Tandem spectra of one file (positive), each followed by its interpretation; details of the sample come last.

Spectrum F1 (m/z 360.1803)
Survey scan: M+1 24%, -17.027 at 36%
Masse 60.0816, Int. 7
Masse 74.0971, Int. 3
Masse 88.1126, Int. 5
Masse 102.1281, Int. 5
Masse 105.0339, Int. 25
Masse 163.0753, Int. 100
Tentative composition C20H26NO5+. Likely class: Benzene and substituted derivatives. It comes off at 2.6 min. Energy setting: 30.
Fragment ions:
  105.0339 C7H5O+
  163.0753 C10H11O2+

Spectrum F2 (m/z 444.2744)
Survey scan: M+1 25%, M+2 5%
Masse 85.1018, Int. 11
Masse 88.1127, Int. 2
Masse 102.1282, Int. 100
Formula only (level 4): ion C26H38NO5+; adduct uncertain. It comes off at 2.6 min. Energy setting: 30.
Fragment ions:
  85.1018 C6H13+
  102.1282 C6H16N+

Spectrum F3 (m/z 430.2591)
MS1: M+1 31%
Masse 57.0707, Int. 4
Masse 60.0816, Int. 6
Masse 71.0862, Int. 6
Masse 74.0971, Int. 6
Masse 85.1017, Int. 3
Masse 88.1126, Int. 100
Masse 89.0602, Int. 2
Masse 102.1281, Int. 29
Level 4: C25H36NO5+. It comes off at 2.6 min. Energy setting: 30.
Fragment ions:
  60.0816 C3H10N+
  71.0862 C5H11+
  74.0971 C4H12N+
  88.1126 C5H14N+
  102.1281 C6H16N+

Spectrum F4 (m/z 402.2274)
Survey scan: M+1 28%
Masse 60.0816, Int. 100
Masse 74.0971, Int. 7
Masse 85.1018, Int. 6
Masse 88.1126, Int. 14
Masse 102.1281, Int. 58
The ion is best explained as C23H32NO5+. It comes off at 2.6 min. Energy setting: 30.
Fragment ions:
  60.0816 C3H10N+
  74.0971 C4H12N+
  85.1018 C6H13+
  88.1126 C5H14N+
  102.1281 C6H16N+

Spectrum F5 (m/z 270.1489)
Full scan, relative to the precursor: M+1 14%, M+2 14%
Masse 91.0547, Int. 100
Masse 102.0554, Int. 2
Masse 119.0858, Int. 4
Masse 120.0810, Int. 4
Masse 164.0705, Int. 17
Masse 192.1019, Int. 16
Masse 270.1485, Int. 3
C17H20NO2+; most likely C17H19NO2 as [M+H]+. No structure assigned. It comes off at 2.6 min. Energy setting: 30.
Fragment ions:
  91.0547 C7H7+
  119.0858 C9H11+
  120.0810 C8H10N+
  164.0705 C9H10NO2+
  192.1019 C11H14NO2+
  270.1485 precursor

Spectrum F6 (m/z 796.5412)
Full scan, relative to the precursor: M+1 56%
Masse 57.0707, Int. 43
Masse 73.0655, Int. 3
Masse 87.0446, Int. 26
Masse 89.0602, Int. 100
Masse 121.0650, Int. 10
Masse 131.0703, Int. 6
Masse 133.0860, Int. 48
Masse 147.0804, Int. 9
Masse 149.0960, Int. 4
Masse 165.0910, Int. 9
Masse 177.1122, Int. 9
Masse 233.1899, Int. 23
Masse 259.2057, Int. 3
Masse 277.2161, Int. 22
C40H78NO14+; most likely C40H74O14 as [M+NH4]+. No structure assigned. Likely class: Benzene and substituted derivatives. It comes off at 2.7 min. Energy setting: 30.
Structure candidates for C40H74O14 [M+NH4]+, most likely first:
  Triton X-100.13, CC(C)(C)CC(C)(C)c1ccc(OCCOCCOCCOCCOCCOCCOCCOCCOCCOCCOCCOCCOCCO)cc1, p=48%
  CCCCCCCCc1ccc(OCCOCCOCCOCCOCCOCCOCCOCCOCCOCCOCCOCCOCCO)cc1, p=15%
  none of these, p=37%
Fragment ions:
  57.0707 C4H9+
  87.0446 C4H7O2+
  89.0602 C4H9O2+
  121.0650 C8H9O+
  131.0703 C6H11O3+
  133.0860 C6H13O3+
  147.0804 C10H11O+
  165.0910 C10H13O2+
  177.1122 C8H17O4+
  233.1899 C16H25O+
  277.2161 C18H29O2+

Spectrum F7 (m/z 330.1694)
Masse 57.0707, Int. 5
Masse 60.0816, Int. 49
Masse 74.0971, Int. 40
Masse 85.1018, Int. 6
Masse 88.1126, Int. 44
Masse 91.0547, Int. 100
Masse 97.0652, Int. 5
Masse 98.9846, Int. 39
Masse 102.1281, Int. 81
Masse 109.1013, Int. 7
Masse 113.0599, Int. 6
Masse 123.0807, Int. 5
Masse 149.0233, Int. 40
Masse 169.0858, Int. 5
Ion formula C19H24NO4+; adduct and structure open. It comes off at 2.7 min. Energy setting: 30.
Fragment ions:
  57.0707 C4H9+
  85.1018 C6H13+
  91.0547 C7H7+
  97.0652 C6H9O+
  109.1013 C8H13+
  113.0599 C6H9O2+
  123.0807 C8H11O+
  149.0233 C8H5O3+
  169.0858 C9H13O3+

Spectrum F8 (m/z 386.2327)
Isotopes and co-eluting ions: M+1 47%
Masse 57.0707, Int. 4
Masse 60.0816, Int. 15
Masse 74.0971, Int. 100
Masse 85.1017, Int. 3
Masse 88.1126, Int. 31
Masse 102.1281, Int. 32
Level 4: C23H32NO4+. It comes off at 2.7 min. Energy setting: 30.
Fragment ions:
  57.0707 C4H9+
  60.0816 C3H10N+
  74.0971 C4H12N+
  88.1126 C5H14N+
  102.1281 C6H16N+

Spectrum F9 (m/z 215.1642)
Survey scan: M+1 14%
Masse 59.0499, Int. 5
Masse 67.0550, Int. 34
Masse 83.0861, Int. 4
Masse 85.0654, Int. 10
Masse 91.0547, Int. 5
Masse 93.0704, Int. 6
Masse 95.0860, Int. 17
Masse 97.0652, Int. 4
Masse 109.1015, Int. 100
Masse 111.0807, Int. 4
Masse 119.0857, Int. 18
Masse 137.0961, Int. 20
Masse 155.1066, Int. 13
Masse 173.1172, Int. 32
Ion formula C12H23O3+; adduct and structure open. It comes off at 2.7 min. Energy setting: 30.
Fragment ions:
  59.0499 C3H7O+
  67.0550 C5H7+
  85.0654 C5H9O+
  91.0547 C7H7+
  93.0704 C7H9+
  95.0860 C7H11+
  109.1015 C8H13+
  119.0857 C9H11+
  137.0961 C9H13O+
  155.1066 C9H15O2+
  173.1172 C9H17O3+

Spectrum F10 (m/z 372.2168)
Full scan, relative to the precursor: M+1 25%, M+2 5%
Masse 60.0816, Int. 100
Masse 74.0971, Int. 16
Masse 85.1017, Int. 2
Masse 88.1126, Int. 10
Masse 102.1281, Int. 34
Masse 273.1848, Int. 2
Tentative composition C22H30NO4+. It comes off at 2.7 min. Energy setting: 30.

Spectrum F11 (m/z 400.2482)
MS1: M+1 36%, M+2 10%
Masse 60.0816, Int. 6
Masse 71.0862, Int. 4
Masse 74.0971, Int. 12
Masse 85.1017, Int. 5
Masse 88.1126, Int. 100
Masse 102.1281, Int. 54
Precursor ion composition C24H34NO4+; no structure assigned. It comes off at 2.7 min. Energy setting: 30.
Fragment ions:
  60.0816 C3H10N+
  71.0862 C5H11+
  74.0971 C4H12N+
  85.1017 C6H13+
  88.1126 C5H14N+
  102.1281 C6H16N+

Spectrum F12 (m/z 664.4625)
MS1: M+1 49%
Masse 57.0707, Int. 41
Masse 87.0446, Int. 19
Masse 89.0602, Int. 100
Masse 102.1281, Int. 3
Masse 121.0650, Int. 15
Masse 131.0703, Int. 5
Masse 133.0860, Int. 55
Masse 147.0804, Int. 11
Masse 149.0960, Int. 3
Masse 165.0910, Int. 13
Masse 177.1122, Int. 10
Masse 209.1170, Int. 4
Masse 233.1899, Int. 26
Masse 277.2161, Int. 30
C34H66NO11+; most likely C34H62O11 as [M+NH4]+. No structure assigned. It comes off at 2.7 min. Energy setting: 30.
Structure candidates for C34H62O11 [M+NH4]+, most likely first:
  Oxtoxynol-10, CC(C)(C)CC(C)(C)c1ccc(OCCOCCOCCOCCOCCOCCOCCOCCOCCOCCO)cc1, p=48%
  CCCCCCCCc1ccc(OCCOCCOCCOCCOCCOCCOCCOCCOCCOCCO)cc1, p=10%
  none of these, p=42%
Fragment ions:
  57.0707 C4H9+
  87.0446 C4H7O2+
  89.0602 C4H9O2+
  121.0650 C8H9O+
  131.0703 C6H11O3+
  133.0860 C6H13O3+
  147.0804 C10H11O+
  165.0910 C10H13O2+
  177.1122 C8H17O4+
  233.1899 C16H25O+
  277.2161 C18H29O2+

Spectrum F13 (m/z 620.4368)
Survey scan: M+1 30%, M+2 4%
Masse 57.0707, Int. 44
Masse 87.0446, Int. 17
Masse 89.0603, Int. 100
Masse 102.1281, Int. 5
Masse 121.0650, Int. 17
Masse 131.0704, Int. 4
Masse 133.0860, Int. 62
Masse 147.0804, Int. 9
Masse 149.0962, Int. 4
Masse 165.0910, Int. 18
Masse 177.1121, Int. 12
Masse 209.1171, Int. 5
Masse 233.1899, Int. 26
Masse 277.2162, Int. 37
C32H62NO10+; most likely C32H58O10 as [M+NH4]+. No structure assigned. It comes off at 2.8 min. Energy setting: 30.
Structure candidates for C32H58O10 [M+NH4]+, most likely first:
  Igepal CA, CC(C)(C)CC(C)(C)c1ccc(OCCOCCOCCOCCOCCOCCOCCOCCOCCO)cc1, p=48%
  CCCCCCCCc1ccc(OCCOCCOCCOCCOCCOCCOCCOCCOCCO)cc1, p=10%
  none of these, p=42%
Fragment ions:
  57.0707 C4H9+
  87.0446 C4H7O2+
  89.0603 C4H9O2+
  121.0650 C8H9O+
  133.0860 C6H13O3+
  147.0804 C10H11O+
  165.0910 C10H13O2+
  177.1121 C8H17O4+
  209.1171 C12H17O3+
  233.1899 C16H25O+
  277.2162 C18H29O2+

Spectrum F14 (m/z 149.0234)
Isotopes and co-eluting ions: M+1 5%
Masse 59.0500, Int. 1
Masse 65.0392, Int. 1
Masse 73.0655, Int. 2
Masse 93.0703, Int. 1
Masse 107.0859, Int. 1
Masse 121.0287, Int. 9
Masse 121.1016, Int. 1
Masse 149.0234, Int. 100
Ion formula C8H5O3+; adduct and structure open. It comes off at 2.8 min. Energy setting: 30.
Fragment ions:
  65.0392 C5H5+
  121.0287 C7H5O2+
  149.0234 precursor

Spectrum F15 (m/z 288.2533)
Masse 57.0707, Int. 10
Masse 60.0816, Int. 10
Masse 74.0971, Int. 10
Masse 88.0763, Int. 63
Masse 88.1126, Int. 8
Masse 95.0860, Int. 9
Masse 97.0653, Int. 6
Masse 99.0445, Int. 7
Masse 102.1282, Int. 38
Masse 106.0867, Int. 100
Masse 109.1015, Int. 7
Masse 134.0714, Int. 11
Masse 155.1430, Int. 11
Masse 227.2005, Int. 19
Ion formula C16H34NO3+; adduct and structure open. It comes off at 2.8 min. Energy setting: 30.
Fragment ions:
  57.0707 C4H9+
  95.0860 C7H11+
  97.0653 C6H9O+
  99.0445 C5H7O2+
  109.1015 C8H13+
  155.1430 C10H19O+
  227.2005 C14H27O2+

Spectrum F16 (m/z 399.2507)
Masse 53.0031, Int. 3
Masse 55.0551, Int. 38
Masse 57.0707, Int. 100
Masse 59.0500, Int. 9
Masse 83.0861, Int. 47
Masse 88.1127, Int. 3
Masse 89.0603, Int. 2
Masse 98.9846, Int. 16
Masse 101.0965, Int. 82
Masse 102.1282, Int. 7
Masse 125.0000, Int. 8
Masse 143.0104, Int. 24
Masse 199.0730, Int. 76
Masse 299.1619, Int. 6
Neutral formula C18H39O7P ([M+H]+); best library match Tri(butoxyethyl)phosphate, SMILES CCCCOCCOP(=O)(OCCOCCCC)OCCOCCCC. Regioisomers cannot be ruled out by MS2. It comes off at 2.8 min. Energy setting: 30.
Fragment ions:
  53.0031 C3HO+
  55.0551 C4H7+
  57.0707 C4H9+
  59.0500 C3H7O+
  83.0861 C6H11+
  89.0603 C4H9O2+
  98.9846 H4O4P+
  101.0965 C6H13O+
  125.0000 C2H6O4P+
  143.0104 C2H8O5P+
  199.0730 C6H16O5P+
  299.1619 C12H28O6P+

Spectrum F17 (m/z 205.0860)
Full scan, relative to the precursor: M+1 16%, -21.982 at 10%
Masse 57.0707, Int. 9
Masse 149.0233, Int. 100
Ion formula C12H13O3+; adduct and structure open. May be an in-source fragment. It comes off at 2.9 min. Energy setting: 30.
Fragment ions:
  57.0707 C4H9+
  149.0233 C8H5O3+

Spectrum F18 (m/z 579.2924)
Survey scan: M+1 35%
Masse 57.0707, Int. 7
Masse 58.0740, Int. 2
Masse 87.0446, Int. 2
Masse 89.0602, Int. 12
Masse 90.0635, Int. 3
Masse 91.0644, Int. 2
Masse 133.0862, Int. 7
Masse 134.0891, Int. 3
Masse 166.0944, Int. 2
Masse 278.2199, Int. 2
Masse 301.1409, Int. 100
Ion formula C32H44NaO8+; adduct and structure open. It comes off at 2.9 min. Energy setting: 30.
Fragment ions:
  57.0707 C4H9+
  301.1409 C16H22NaO4+

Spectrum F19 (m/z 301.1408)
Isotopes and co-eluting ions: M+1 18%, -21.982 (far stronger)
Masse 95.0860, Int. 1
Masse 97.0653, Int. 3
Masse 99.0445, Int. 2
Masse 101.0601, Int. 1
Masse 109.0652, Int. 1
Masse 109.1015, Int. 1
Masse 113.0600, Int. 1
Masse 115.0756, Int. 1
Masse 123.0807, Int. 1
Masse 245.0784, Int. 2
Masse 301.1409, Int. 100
C16H22NaO4+; most likely C16H22O4 as [M+Na]+. No structure assigned. It comes off at 2.9 min. Energy setting: 30.
Structure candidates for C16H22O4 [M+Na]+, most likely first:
  Dibutyl phthalate, CCCCOC(=O)c1ccccc1C(=O)OCCCC, p=30%
  Dibutyl terephthalate, CCCCOC(=O)c1ccc(C(=O)OCCCC)cc1, p=11%
  Diisobutyl phthalate, CC(C)COC(=O)c1ccccc1C(=O)OCC(C)C, p=6%
  none of these, p=53%
Fragment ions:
  95.0860 C7H11+
  97.0653 C6H9O+
  99.0445 C5H7O2+
  101.0601 C5H9O2+
  109.0652 C7H9O+
  109.1015 C8H13+
  113.0600 C6H9O2+
  115.0756 C6H11O2+
  123.0807 C8H11O+
  245.0784 C12H14NaO4+
  301.1409 precursor

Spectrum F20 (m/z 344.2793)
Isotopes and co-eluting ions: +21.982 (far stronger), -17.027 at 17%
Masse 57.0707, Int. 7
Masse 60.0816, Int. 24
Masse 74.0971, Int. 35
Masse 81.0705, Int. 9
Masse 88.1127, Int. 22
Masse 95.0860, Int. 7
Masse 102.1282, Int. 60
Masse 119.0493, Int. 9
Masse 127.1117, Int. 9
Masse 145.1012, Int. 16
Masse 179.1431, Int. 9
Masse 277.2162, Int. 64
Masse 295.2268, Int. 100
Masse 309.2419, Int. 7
Ion formula C19H38NO4+; adduct and structure open. Likely class: Fatty Acyls. It comes off at 3.0 min. Energy setting: 30.
Fragment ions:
  57.0707 C4H9+
  81.0705 C6H9+
  95.0860 C7H11+
  119.0493 C8H7O+
  127.1117 C8H15O+
  145.1012 C11H13+
  179.1431 C12H19O+
  277.2162 C18H29O2+
  295.2268 C18H31O3+
  309.2419 C19H33O3+

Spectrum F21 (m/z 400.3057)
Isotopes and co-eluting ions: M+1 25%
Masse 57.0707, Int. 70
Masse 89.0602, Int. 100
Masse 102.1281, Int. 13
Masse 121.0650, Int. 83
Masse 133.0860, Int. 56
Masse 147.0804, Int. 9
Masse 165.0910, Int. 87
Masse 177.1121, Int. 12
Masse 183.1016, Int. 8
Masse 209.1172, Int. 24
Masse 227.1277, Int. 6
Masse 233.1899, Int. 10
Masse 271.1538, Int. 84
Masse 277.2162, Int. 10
Ion formula C22H42NO5+; adduct and structure open. Likely class: Benzene and substituted derivatives. It comes off at 3.0 min. Energy setting: 30.
Fragment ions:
  57.0707 C4H9+
  121.0650 C8H9O+
  147.0804 C10H11O+
  165.0910 C10H13O2+
  183.1016 C10H15O3+
  209.1172 C12H17O3+
  227.1277 C12H19O4+
  271.1538 C14H23O5+

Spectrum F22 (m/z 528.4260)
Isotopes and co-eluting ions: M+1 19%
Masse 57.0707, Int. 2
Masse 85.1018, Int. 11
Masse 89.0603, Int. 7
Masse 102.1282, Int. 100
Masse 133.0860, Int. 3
The ion is best explained as C30H58NO6+. It comes off at 3.1 min. Energy setting: 30.
Fragment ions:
  85.1018 C6H13+

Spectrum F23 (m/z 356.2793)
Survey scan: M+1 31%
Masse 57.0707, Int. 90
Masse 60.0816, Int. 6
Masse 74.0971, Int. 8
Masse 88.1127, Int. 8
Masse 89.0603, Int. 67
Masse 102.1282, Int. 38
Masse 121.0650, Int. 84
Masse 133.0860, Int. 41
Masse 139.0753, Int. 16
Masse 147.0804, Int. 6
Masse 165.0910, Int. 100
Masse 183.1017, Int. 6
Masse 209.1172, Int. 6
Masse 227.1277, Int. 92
Ion formula C20H38NO4+; adduct and structure open. Likely class: Benzene and substituted derivatives. It comes off at 3.1 min. Energy setting: 30.
Fragment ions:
  57.0707 C4H9+
  121.0650 C8H9O+
  139.0753 C8H11O2+
  147.0804 C10H11O+
  165.0910 C10H13O2+
  183.1017 C10H15O3+
  227.1277 C12H19O4+

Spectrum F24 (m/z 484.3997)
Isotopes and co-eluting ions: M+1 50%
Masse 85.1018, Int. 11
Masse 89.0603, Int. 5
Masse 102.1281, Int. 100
The ion is best explained as C28H54NO5+. It comes off at 3.1 min. Energy setting: 30.
Fragment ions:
  85.1018 C6H13+
  102.1281 C6H16N+

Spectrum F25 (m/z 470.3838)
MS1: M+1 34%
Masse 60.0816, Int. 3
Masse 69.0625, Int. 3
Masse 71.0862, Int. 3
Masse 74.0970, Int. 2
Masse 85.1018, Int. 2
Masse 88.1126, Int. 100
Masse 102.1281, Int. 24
Formula only (level 4): ion C27H52NO5+; adduct uncertain. It comes off at 3.1 min. Energy setting: 30.
Fragment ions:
  88.1126 C5H14N+
  102.1281 C6H16N+

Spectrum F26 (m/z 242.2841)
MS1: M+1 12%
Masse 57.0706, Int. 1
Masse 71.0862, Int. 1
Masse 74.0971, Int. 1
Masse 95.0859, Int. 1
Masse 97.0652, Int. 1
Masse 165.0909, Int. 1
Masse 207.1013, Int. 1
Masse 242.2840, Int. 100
Ion formula C16H36N+; adduct and structure open. Likely class: Organonitrogen compounds. It comes off at 3.2 min. Energy setting: 30.
Fragment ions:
  57.0706 C4H9+
  71.0862 C5H11+
  74.0971 C4H12N+
  242.2840 precursor

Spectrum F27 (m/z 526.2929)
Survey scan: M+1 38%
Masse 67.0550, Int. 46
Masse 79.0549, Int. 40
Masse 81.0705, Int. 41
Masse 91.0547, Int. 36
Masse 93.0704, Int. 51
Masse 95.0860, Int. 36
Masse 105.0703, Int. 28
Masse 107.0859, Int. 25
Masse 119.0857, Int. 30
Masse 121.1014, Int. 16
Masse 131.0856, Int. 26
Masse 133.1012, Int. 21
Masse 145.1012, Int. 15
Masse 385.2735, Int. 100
Fragments are those of a lysophosphatidylethanolamine. Mass fits LPE 22:6, C27H44NO7P, as [M+H]+. The chain is known only by its carbons and double bonds. It comes off at 3.2 min. Energy setting: 30.
Fragment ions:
  67.0550 C5H7+
  79.0549 C6H7+
  81.0705 C6H9+
  91.0547 C7H7+
  93.0704 C7H9+
  95.0860 C7H11+
  105.0703 C8H9+
  107.0859 C8H11+
  119.0857 C9H11+
  121.1014 C9H13+
  131.0856 C10H11+
  133.1012 C10H13+
  145.1012 C11H13+
  385.2735 C25H37O3+

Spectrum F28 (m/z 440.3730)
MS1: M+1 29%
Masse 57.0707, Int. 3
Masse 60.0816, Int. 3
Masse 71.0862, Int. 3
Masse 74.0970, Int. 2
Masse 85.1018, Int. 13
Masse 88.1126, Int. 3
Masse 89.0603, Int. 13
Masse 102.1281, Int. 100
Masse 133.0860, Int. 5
Tentative composition C26H50NO4+. It comes off at 3.2 min. Energy setting: 30.
Fragment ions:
  85.1018 C6H13+
  102.1281 C6H16N+

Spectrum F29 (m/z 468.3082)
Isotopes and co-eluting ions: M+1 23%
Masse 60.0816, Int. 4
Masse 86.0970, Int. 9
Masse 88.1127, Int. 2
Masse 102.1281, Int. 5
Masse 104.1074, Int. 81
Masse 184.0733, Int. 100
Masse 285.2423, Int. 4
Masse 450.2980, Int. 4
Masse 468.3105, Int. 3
Lipid: LPC 14:0 (C22H46NO7P, [M+H]+). It comes off at 3.2 min. Energy setting: 30.
Fragment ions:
  60.0816 C3H10N+
  86.0970 C5H12N+
  102.1281 C6H16N+
  104.1074 C5H14NO+
  184.0733 C5H15NO4P+
  450.2980 C22H45NO6P+
  468.3105 precursor

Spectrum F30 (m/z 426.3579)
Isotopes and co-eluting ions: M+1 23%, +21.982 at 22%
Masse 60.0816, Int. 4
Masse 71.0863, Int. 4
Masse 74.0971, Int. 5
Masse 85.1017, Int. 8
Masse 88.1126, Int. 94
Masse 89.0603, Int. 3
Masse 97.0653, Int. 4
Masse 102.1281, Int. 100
Precursor ion composition C25H48NO4+; no structure assigned. It comes off at 3.2 min. Energy setting: 30.
Fragment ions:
  60.0816 C3H10N+
  71.0863 C5H11+
  74.0971 C4H12N+
  85.1017 C6H13+
  88.1126 C5H14N+
  102.1281 C6H16N+

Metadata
Source: Homo sapiens
Acquired on: Thermo Q Exactive Orbitrap
Preparation in this study: Cells scraped, lipids extracted with methanol/MTBE/water, upper phase dried; reversed-phase C18 LC on Thermo Q Exactive Orbitrap with positive/negative polarity switching.
Extract: methanol/MTBE/water lipid extraction (upper MTBE phase)
Strain: MiaPaCa-2
Material: pancreatic cancer cells
Sample: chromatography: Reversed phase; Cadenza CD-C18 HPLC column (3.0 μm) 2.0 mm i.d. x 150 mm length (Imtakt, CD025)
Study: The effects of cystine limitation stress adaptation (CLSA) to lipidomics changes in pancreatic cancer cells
